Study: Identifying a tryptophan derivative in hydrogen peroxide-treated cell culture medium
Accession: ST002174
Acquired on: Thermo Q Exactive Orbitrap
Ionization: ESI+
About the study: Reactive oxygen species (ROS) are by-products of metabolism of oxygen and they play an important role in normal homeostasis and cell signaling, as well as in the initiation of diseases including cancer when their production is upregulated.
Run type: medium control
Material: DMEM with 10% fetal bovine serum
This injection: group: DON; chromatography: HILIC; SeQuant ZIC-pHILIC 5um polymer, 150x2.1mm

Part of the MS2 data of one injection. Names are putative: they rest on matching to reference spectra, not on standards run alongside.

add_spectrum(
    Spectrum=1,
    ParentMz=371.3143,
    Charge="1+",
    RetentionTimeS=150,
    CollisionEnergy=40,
    peaks=[(90.1154, 0.547), (111.0446, 0.542, "C6H7O2+"), (116.0511, 0.479), (129.0548, 0.899, "C6H9O3+"), (135.9125, 0.491), (147.0657, 1.000, "C6H11O4+"), (226.1990, 0.585)]
)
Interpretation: Ion formula C22H43O4+; adduct and structure open.

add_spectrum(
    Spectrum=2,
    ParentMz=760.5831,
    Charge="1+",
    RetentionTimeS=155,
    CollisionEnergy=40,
    peaks=[(60.0815, 0.067, "C3H10N+"), (71.0737, 0.115), (86.0969, 0.296, "C5H12N+"), (87.1005, 0.040), (98.9845, 0.132, "H4O4P+"), (124.9998, 0.246, "C2H6O4P+"), (184.0731, 1.000, "C5H15NO4P+"), (185.0761, 0.168), (353.4310, 0.045), (355.1455, 0.041)]
)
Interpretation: phosphatidylcholine; PC 34:1; C42H82NO8P; [M+H]+.

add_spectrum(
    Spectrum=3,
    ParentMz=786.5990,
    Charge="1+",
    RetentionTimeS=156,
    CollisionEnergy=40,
    peaks=[(60.0816, 0.074, "C3H10N+"), (86.0970, 0.272, "C5H12N+"), (98.9845, 0.089, "H4O4P+"), (124.9995, 0.241, "C2H6O4P+"), (184.0731, 1.000, "C5H15NO4P+"), (215.1894, 0.068), (215.2137, 0.628), (353.4235, 0.066), (628.3425, 0.076), (786.5986, 0.579, "C44H85NO8P+ precursor")]
)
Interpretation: PC 36:2, C44H84NO8P, [M+H]+; phosphatidylcholine by its class-specific fragments.

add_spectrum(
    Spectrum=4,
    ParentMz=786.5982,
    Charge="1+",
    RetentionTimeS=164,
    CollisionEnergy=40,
    peaks=[(71.0738, 0.066), (86.0969, 0.218, "C5H12N+"), (98.9847, 0.095, "H4O4P+"), (124.9997, 0.138, "C2H6O4P+"), (133.8452, 0.063), (184.0731, 1.000, "C5H15NO4P+"), (220.9782, 0.073), (279.2525, 0.057), (628.3021, 0.062), (786.5994, 0.644, "C44H85NO8P+ precursor")]
)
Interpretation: PC 36:2, C44H84NO8P, [M+H]+; phosphatidylcholine by its class-specific fragments. Sum composition; the individual chains are not resolved.

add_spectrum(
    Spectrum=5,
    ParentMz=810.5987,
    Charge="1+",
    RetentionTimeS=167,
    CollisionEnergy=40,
    peaks=[(60.0815, 0.062, "C3H10N+"), (71.0736, 0.091), (86.0969, 0.222, "C5H12N+"), (98.9844, 0.089, "H4O4P+"), (124.9999, 0.167, "C2H6O4P+"), (184.0730, 1.000, "C5H15NO4P+"), (186.9376, 0.044), (226.1980, 0.049), (725.6308, 0.044), (810.5998, 0.771, "C46H85NO8P+ precursor")]
)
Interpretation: [M+H]+ of PC 38:4, C46H84NO8P (rule-based lipid annotation). Sum composition; the individual chains are not resolved.

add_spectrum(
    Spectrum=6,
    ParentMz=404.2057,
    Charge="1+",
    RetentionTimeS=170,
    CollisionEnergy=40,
    peaks=[(69.0343, 0.137, "C4H5O+"), (93.0704, 0.124, "C7H9+"), (105.0702, 0.653, "C8H9+"), (106.0734, 0.349), (121.0650, 0.201, "C8H9O+"), (122.0686, 0.117), (174.1275, 1.000, "C12H16N+"), (216.1500, 0.128), (216.1761, 0.179, "C15H22N+ loss of C7H8O6"), (388.1831, 0.478)]
)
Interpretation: Ion formula C22H30NO6+; adduct and structure open. Another ion of the same compound would help confirm this.

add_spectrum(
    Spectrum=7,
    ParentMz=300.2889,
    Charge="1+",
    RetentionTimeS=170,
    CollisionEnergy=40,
    peaks=[(62.0607, 0.576, "C2H8NO+"), (191.9241, 0.150), (201.8808, 0.154), (216.8612, 1.000), (216.8877, 0.562)]
)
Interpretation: N-acylethanolamine; NAE 16:0; C18H37NO2; [M+H]+.

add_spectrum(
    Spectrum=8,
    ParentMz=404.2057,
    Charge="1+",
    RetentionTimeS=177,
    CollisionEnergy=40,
    peaks=[(88.0764, 1.000), (91.0547, 0.537, "C7H7+"), (105.0703, 0.517, "C8H9+"), (106.0737, 0.249), (107.0494, 0.347, "C7H7O+"), (174.1269, 0.227), (213.0909, 0.510, "C14H13O2+ loss of C8H17NO4"), (225.0906, 0.794), (319.1317, 0.369), (389.1856, 0.353, "C21H27NO6+•")]
)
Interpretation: Ion formula C22H30NO6+; adduct and structure open. Another ion of the same compound would help confirm this.

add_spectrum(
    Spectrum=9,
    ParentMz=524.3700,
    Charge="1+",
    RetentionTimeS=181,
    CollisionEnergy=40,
    peaks=[(60.0816, 0.195, "C3H10N+"), (71.0737, 0.179), (86.0968, 0.496, "C5H12N+"), (104.1073, 0.714, "C5H14NO+"), (105.1108, 0.192), (125.0003, 0.208, "C2H6O4P+"), (184.0733, 1.000, "C5H15NO4P+"), (185.0762, 0.182), (219.0570, 0.158), (219.0830, 0.233)]
)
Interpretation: LPC 18:0, C26H54NO7P, [M+H]+; lysophosphatidylcholine by its class-specific fragments.

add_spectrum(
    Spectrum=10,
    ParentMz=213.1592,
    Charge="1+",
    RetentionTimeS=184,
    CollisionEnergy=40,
    peaks=[(55.0549, 0.124, "C4H7+ loss of C7H14N2O2"), (56.0584, 0.063), (70.0659, 0.103, "C4H8N+ loss of C7H13NO2"), (88.0762, 1.000, "C4H10NO+ loss of C7H11NO"), (89.0796, 0.460), (95.0861, 0.099, "C7H11+ loss of C4H10N2O2"), (123.8833, 0.054), (157.0794, 0.054)]
)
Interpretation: Ion formula C11H21N2O2+; adduct and structure open.
Chance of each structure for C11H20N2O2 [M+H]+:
  N-cyclohexylmorpholine-4-carboxamide, O=C(NC1CCCCC1)N1CCOCC1: 0.11
  none of these: 0.89

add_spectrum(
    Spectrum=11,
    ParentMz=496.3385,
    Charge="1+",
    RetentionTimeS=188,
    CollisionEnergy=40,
    peaks=[(71.0737, 0.212), (86.0971, 0.333, "C5H12N+"), (104.1075, 0.666, "C5H14NO+"), (125.0002, 0.236, "C2H6O4P+"), (184.0733, 1.000, "C5H15NO4P+"), (223.7549, 0.259), (263.2528, 0.197), (324.0043, 0.196), (353.4307, 0.270), (410.3916, 0.208)]
)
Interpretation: lysophosphatidylcholine; LPC 16:0; C24H50NO7P; [M+H]+.

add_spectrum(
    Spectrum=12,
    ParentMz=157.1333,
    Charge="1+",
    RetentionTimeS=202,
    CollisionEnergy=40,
    peaks=[(70.0293, 0.077, "C3H4NO+ loss of C5H13N"), (70.0657, 0.150, "C4H8N+ loss of C4H9NO"), (72.0450, 0.611, "C3H6NO+ loss of C5H11N"), (88.0762, 1.000, "C4H10NO+ loss of C4H7N"), (114.0552, 0.224)]
)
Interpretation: Ion formula C8H17N2O+; adduct and structure open.

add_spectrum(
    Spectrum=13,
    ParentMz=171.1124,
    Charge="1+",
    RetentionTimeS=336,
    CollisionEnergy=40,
    peaks=[(72.0450, 0.742, "C3H6NO+ loss of C5H9NO"), (75.0916, 0.239, "C3H11N2+ loss of C5H4O2"), (89.0714, 0.542, "C3H9N2O+ loss of C5H6O"), (157.0802, 0.276), (157.8276, 0.262), (171.1124, 1.000, "C8H15N2O2+ precursor")]
)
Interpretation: Ion formula C8H15N2O2+; adduct and structure open.

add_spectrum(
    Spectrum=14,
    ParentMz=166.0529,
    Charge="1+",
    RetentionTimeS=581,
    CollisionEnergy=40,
    peaks=[(56.0502, 0.373, "C3H6N+ loss of C2H6O3S"), (66.0511, 0.104), (74.0242, 1.000, "C2H4NO2+ loss of C3H8OS"), (75.0269, 0.266), (120.0808, 0.234), (149.0275, 0.169, "C5H9O3S+ loss of NH3")]
)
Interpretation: Level 2: Methionine sulfoxide | C5H11NO3S | [M+H]+ | CS(=O)CCC(N)C(=O)O. Belongs to Organic acids and derivatives > Carboxylic acids and derivatives.

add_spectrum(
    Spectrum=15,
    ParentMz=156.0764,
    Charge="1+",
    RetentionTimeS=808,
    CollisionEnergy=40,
    peaks=[(56.0502, 0.036, "C3H6N+ loss of C3H4N2O2"), (58.0659, 0.106), (81.0455, 0.029, "C4H5N2+ (*Cc1c[nH]cn1)"), (82.0530, 0.035), (83.0610, 0.181, "C4H7N2+ (*Cc1c[nH]cn1)"), (93.0453, 0.096, "C5H5N2+ loss of CH5NO2"), (95.0606, 0.061, "C5H7N2+ loss of CH3NO2"), (110.0715, 1.000, "C5H8N3+ histidine immonium"), (156.0766, 0.237, "C6H10N3O2+ precursor")]
)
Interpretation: [M+H]+ of histidine (C6H9N3O2); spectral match. NC(Cc1c[nH]cn1)C(=O)O. Compound class: Carboxylic acids and derivatives.

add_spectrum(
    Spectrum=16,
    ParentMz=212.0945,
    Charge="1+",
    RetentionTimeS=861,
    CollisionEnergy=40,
    peaks=[(58.0658, 0.074, "C3H8N+ loss of C4H10O4S"), (69.9433, 0.019), (72.0814, 0.053, "C4H10N+ loss of C3H8O4S"), (90.0917, 0.041, "C4H12NO+ loss of C3H6O3S"), (123.0111, 0.043, "C3H7O3S+ loss of C4H11NO"), (166.9433, 0.019), (212.0948, 1.000, "C7H18NO4S+ precursor")]
)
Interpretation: Ion formula C7H18NO4S+; adduct and structure open. Class: Organic sulfonic acids and derivatives.

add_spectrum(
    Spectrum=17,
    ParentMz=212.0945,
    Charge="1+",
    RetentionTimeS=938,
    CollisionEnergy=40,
    peaks=[(58.0660, 0.088, "C3H8N+ loss of C4H10O4S"), (72.0813, 0.078, "C4H10N+ loss of C3H8O4S"), (90.0920, 0.044, "C4H12NO+ loss of C3H6O3S"), (95.1251, 0.035), (212.0946, 1.000, "C7H18NO4S+ precursor")]
)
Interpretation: Ion formula C7H18NO4S+; adduct and structure open. Class: Organic sulfonic acids and derivatives.
Chance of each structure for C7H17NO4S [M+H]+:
  C[N+](C)(CCO)CCCS(=O)(=O)[O-]: 0.28
  none of these: 0.72

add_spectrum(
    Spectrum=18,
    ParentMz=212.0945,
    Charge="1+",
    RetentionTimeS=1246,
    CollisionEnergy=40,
    peaks=[(58.0657, 0.062, "C3H8N+ loss of C4H10O4S"), (72.0817, 0.046, "C4H10N+ loss of C3H8O4S"), (90.0919, 0.054, "C4H12NO+ loss of C3H6O3S"), (163.9030, 0.033), (212.0948, 1.000, "C7H18NO4S+ precursor")]
)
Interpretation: Ion formula C7H18NO4S+; adduct and structure open. Class: Organic sulfonic acids and derivatives.
Chance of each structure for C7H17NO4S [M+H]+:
  C[N+](C)(CCO)CCCS(=O)(=O)[O-]: 0.28
  none of these: 0.72
